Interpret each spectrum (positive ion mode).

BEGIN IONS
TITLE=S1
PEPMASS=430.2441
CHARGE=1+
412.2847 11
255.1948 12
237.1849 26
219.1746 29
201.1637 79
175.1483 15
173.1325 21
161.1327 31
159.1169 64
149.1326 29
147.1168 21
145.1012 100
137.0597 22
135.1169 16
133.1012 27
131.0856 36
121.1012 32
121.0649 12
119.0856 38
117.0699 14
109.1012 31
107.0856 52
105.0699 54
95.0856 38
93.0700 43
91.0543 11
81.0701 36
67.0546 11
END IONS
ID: C21H36NO8+; most likely C21H32O8 as [M+NH4]+. No structure assigned. RT 3.1 min.
Peaks: 67.0546 C5H7+; 81.0701 C6H9+; 91.0543 C7H7+; 93.0700 C7H9+; 95.0856 C7H11+; 105.0699 C8H9+; 107.0856 C8H11+; 109.1012 C8H13+; 117.0699 C9H9+; 119.0856 C9H11+; 121.0649 C8H9O+; 121.1012 C9H13+; 131.0856 C10H11+; 133.1012 C10H13+; 135.1169 C10H15+; 137.0597 C8H9O2+; 145.1012 C11H13+; 147.1168 C11H15+; 149.1326 C11H17+; 159.1169 C12H15+; 161.1327 C12H17+; 173.1325 C13H17+; 175.1483 C13H19+; 201.1637 C15H21+; 219.1746 C15H23O+; 237.1849 C15H25O2+; 255.1948 C15H27O3+

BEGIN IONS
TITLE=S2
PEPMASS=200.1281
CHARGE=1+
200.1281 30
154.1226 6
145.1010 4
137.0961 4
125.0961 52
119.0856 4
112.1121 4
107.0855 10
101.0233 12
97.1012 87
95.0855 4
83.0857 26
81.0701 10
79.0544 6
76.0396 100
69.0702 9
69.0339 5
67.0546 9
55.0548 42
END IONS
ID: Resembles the [M+H-H2O]+ spectrum of 3-hydroxylauroyl glycine (CCCCCCCCCC(O)CC(=O)NCC(=O)O, m/z 256.1907); the precursor differs by -C4H8. That gives C10H18NO3+. The link is tentative. RT 3.0 min.
Peaks: 55.0548 C4H7+; 67.0546 C5H7+; 69.0339 C4H5O+; 69.0702 C5H9+; 76.0396 C2H6NO2+; 79.0544 C6H7+; 81.0701 C6H9+; 83.0857 C6H11+; 95.0855 C7H11+; 97.1012 C7H13+; 107.0855 C8H11+ (loss of C2H7NO3); 125.0961 C8H13O+ (loss of C2H5NO2); 154.1226 C9H16NO+ (loss of CH2O2); 200.1281 C10H18NO3+ precursor

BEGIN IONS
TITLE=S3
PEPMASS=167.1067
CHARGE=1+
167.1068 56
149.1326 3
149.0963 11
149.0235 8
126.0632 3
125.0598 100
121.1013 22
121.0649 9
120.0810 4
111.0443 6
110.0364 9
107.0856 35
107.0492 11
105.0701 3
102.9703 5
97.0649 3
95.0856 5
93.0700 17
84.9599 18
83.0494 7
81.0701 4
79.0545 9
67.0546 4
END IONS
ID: Ion formula C10H15O2+; adduct and structure open. RT 3.2 min.
Peaks: 79.0545 C6H7+ (loss of C4H8O2); 81.0701 C6H9+ (loss of C4H6O2); 83.0494 C5H7O+ (loss of C5H8O); 93.0700 C7H9+ (loss of C3H6O2); 95.0856 C7H11+ (loss of C3H4O2); 107.0492 C7H7O+ (loss of C3H8O); 107.0856 C8H11+ (loss of C2H4O2); 111.0443 C6H7O2+ (loss of C4H8); 121.0649 C8H9O+ (loss of C2H6O); 121.1013 C9H13+ (loss of CH2O2); 125.0598 C7H9O2+ (loss of C3H6); 149.0963 C10H13O+ (loss of H2O); 167.1068 C10H15O2+ precursor

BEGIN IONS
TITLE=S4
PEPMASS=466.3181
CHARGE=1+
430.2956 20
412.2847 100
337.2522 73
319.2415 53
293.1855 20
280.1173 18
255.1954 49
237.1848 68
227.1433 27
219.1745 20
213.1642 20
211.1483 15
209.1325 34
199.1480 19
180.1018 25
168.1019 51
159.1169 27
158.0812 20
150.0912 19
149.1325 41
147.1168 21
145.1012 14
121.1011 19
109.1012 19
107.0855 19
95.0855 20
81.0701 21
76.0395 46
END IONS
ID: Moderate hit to glycocholic acid, CC(CCC(=O)NCC(=O)O)C1CCC2C3C(O)CC4CC(O)CCC4(C)C3CC(O)C12C; C26H43NO6 as [M+H]+. The formula is firmer than the structure. RT 3.1 min.
Peaks: 76.0395 C2H6NO2+; 81.0701 C6H9+; 95.0855 C7H11+; 107.0855 C8H11+; 109.1012 C8H13+; 121.1011 C9H13+; 145.1012 C11H13+; 147.1168 C11H15+; 158.0812 C7H12NO3+; 159.1169 C12H15+; 199.1480 C15H19+; 209.1325 C16H17+; 211.1483 C16H19+; 213.1642 C16H21+; 227.1433 C16H19O+; 319.2415 C24H31+; 337.2522 C24H33O+; 412.2847 C26H38NO3+ (loss of 3 H2O); 430.2956 C26H40NO4+ (loss of 2 H2O)

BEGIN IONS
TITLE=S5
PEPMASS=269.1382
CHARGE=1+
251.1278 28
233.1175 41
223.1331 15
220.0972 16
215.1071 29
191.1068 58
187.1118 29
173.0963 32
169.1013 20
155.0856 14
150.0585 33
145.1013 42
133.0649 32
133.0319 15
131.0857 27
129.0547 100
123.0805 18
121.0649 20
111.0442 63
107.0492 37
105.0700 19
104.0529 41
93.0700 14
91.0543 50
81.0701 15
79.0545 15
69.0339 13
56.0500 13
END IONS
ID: Ion formula C14H21O5+; adduct and structure open. RT 3.2 min.
Peaks: 69.0339 C4H5O+; 79.0545 C6H7+; 81.0701 C6H9+; 91.0543 C7H7+; 93.0700 C7H9+; 105.0700 C8H9+; 107.0492 C7H7O+; 111.0442 C6H7O2+; 121.0649 C8H9O+; 123.0805 C8H11O+; 129.0547 C6H9O3+; 131.0857 C10H11+; 133.0649 C9H9O+; 145.1013 C11H13+; 155.0856 C12H11+; 169.1013 C13H13+; 173.0963 C12H13O+ (loss of C2H8O4); 187.1118 C13H15O+ (loss of CH6O4); 191.1068 C12H15O2+ (loss of C2H6O3); 215.1071 C14H15O2+ (loss of 3 H2O); 223.1331 C13H19O3+ (loss of CH2O2); 233.1175 C14H17O3+ (loss of 2 H2O); 251.1278 C14H19O4+ (loss of H2O)

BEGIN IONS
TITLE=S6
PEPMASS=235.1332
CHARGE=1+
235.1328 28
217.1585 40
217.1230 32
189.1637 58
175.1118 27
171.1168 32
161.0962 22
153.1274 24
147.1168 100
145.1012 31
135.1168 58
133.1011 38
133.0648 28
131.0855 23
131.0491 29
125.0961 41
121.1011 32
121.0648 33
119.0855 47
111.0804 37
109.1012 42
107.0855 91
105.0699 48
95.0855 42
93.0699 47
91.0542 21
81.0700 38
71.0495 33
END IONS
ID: Ion formula C14H19O3+; adduct and structure open. RT 3.0 min.
Peaks: 71.0495 C4H7O+; 81.0700 C6H9+; 91.0542 C7H7+; 93.0699 C7H9+; 95.0855 C7H11+; 105.0699 C8H9+; 107.0855 C8H11+; 109.1012 C8H13+; 111.0804 C7H11O+; 119.0855 C9H11+; 121.0648 C8H9O+; 121.1011 C9H13+; 125.0961 C8H13O+; 131.0491 C9H7O+; 131.0855 C10H11+; 133.0648 C9H9O+; 133.1011 C10H13+; 135.1168 C10H15+; 145.1012 C11H13+ (loss of C3H6O3); 147.1168 C11H15+ (loss of C3H4O3); 153.1274 C10H17O+ (loss of C4H2O2); 161.0962 C11H13O+ (loss of C3H6O2); 171.1168 C13H15+ (loss of CH2O2 + H2O); 175.1118 C12H15O+ (loss of C2H4O2); 217.1230 C14H17O2+ (loss of H2O); 235.1328 C14H19O3+ precursor

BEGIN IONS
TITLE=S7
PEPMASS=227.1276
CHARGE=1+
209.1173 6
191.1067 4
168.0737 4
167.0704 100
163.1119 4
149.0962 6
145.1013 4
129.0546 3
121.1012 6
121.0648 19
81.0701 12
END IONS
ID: Ion formula C12H19O4+; adduct and structure open. Possibly formed in the source. RT 2.9 min.
Peaks: 81.0701 C6H9+; 121.0648 C8H9O+; 121.1012 C9H13+; 149.0962 C10H13O+ (loss of C2H6O3); 167.0704 C9H11O3+ (loss of C3H8O); 209.1173 C12H17O3+ (loss of H2O)

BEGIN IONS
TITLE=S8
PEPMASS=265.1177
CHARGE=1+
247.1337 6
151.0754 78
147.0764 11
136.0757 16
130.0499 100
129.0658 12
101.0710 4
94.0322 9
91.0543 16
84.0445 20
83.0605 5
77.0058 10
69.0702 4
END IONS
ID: Phenylacetylglutamine, NC(=O)CCC(NC(=O)Cc1ccccc1)C(=O)O; C13H16N2O4, [M+H]+. No standard was run. Likely class: Carboxylic acids and derivatives. RT 2.9 min.
Peaks: 83.0605 C4H7N2+; 84.0445 C4H6NO+; 91.0543 C7H7+ benzyl/tropylium; 129.0658 C5H9N2O2+; 130.0499 C5H8NO3+ from *C(CCC(N)=O)C(=O)O; 136.0757 C8H10NO+ from *NC(=O)Cc1ccccc1; 147.0764 C5H11N2O3+ from *NC(CCC(N)=O)C(=O)O; 151.0754 C9H11O2+
Ranked candidates for C13H16N2O4 [M+H]+: 0.92 Phenylacetylglutamine, NC(=O)CCC(NC(=O)Cc1ccccc1)C(=O)O; 0.08 other

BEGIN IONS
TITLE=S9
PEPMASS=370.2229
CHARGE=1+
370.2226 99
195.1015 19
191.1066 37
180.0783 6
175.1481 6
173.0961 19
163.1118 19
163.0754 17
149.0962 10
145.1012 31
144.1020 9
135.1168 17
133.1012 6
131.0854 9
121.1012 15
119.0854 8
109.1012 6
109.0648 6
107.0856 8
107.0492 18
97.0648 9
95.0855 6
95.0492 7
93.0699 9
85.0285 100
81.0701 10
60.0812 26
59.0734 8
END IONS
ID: Level 3: CAR 12:3;O2 | C19H31NO6 | [M+H]+. RT 3.0 min.
Peaks: 60.0812 C3H10N+; 81.0701 C6H9+; 85.0285 C4H5O2+; 93.0699 C7H9+; 95.0492 C6H7O+; 95.0855 C7H11+; 97.0648 C6H9O+; 107.0492 C7H7O+; 107.0856 C8H11+; 109.0648 C7H9O+; 109.1012 C8H13+; 119.0854 C9H11+; 121.1012 C9H13+; 131.0854 C10H11+; 133.1012 C10H13+; 135.1168 C10H15+; 144.1020 C7H14NO2+; 145.1012 C11H13+; 149.0962 C10H13O+; 163.0754 C10H11O2+; 163.1118 C11H15O+; 173.0961 C12H13O+; 175.1481 C13H19+; 191.1066 C12H15O2+; 195.1015 C11H15O3+; 370.2226 C19H32NO6+ precursor

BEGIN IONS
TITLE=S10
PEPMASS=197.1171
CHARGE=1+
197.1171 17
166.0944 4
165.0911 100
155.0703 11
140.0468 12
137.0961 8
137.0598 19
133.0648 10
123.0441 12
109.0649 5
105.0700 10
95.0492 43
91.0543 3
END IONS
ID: C11H17O3+; most likely C11H16O3 as [M+H]+. No structure assigned. RT 3.1 min.
Peaks: 95.0492 C6H7O+; 105.0700 C8H9+ (loss of C3H8O3); 109.0649 C7H9O+ (loss of C4H8O2); 123.0441 C7H7O2+ (loss of C4H10O); 133.0648 C9H9O+ (loss of C2H8O2); 137.0598 C8H9O2+ (loss of C3H8O); 137.0961 C9H13O+ (loss of C2H4O2); 140.0468 C7H8O3+•; 155.0703 C8H11O3+ (loss of C3H6); 165.0911 C10H13O2+ (loss of CH4O); 197.1171 C11H17O3+ precursor
Ranked candidates for C11H16O3 [M+H]+: 0.40 2,6-Dimethoxy-4-propylphenol, CCCc1cc(OC)c(O)c(OC)c1; 0.60 other

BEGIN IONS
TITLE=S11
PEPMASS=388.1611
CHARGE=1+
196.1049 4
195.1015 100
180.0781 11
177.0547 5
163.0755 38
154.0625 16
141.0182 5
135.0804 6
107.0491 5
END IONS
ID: C17H26NO9+; most likely C17H22O9 as [M+NH4]+. No structure assigned. RT 2.9 min.
Peaks: 107.0491 C7H7O+; 135.0804 C9H11O+; 141.0182 C6H5O4+; 154.0625 C8H10O3+•; 163.0755 C10H11O2+; 177.0547 C10H9O3+; 180.0781 C10H12O3+•; 195.1015 C11H15O3+
Ranked candidates for C17H22O9 [M+NH4]+: 0.16 C=CCc1cc(OC)c(OC2OC(C(=O)O)C(O)C(O)C2O)c(OC)c1 (in silico); 0.04 C=CCc1cc(OC)c(OC)c(OC2OC(C(=O)O)C(O)C(O)C2O)c1 (in silico); 0.80 other

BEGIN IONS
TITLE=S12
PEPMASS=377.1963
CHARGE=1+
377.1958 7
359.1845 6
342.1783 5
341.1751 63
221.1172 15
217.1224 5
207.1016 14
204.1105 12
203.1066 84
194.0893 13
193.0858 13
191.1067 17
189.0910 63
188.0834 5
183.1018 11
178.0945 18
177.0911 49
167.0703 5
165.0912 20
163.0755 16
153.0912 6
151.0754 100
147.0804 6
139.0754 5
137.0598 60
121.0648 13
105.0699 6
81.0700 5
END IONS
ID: C21H29O6+; most likely C21H28O6 as [M+H]+. No structure assigned. RT 3.1 min.
Peaks: 81.0700 C6H9+; 105.0699 C8H9+; 121.0648 C8H9O+; 137.0598 C8H9O2+; 139.0754 C8H11O2+; 147.0804 C10H11O+; 151.0754 C9H11O2+; 153.0912 C9H13O2+; 163.0755 C10H11O2+; 165.0912 C10H13O2+; 167.0703 C9H11O3+; 177.0911 C11H13O2+; 183.1018 C10H15O3+; 189.0910 C12H13O2+; 191.1067 C12H15O2+; 193.0858 C11H13O3+; 203.1066 C13H15O2+; 207.1016 C12H15O3+; 217.1224 C14H17O2+; 221.1172 C13H17O3+; 341.1751 C21H25O4+ (loss of 2 H2O); 359.1845 C21H27O5+ (loss of H2O); 377.1958 C21H29O6+ precursor

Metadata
Sample origin: Homo sapiens
Instrument: Q Exactive
Preparation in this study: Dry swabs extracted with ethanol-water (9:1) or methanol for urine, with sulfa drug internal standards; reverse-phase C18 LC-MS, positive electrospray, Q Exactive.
Material: urine
Method: C18 positive ESI, Q Exactive
Clinical group: healthy
Extract: methanol
Data set: Amerindians UrbanizationGradient
Accession: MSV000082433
